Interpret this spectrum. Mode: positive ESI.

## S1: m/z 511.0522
m/z 121.0648 | 154 C8H9O+ / 165.0549 | 868 / 167.0703 | 84 / 193.0498 | 112 / 211.0604 | 524 / 239.0006 | 46 / 282.9900 | 999 / 283.9936 | 130 / 285.0054 | 93 / 301.0002 | 192 / 373.0378 | 74 C11H8ClF2N8O3+ (loss of C3H6O6) / 399.0158 | 78 / 417.0272 | 101 / 431.0425 | 960 / 432.0459 | 113 / 449.0542 | 149 C13H12ClF2N8O6+ (loss of CH2O3) / 475.0341 | 165 C14H10ClF2N8O7+ (loss of 2 H2O) / 493.0407 | 117
Call: C14H14ClF2N8O9+ fits the precursor and fragments; [M+H]+ of C14H13ClF2N8O9. Structure not assigned. Retention 53 s.

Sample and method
Species: Alternaria
MS platform: Q Exactive
Time: 3 weeks
Method: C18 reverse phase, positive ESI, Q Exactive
Extract: ethyl acetate
Material: fungal culture extract
Dataset: Chemical and Genetic Fungal Diversity
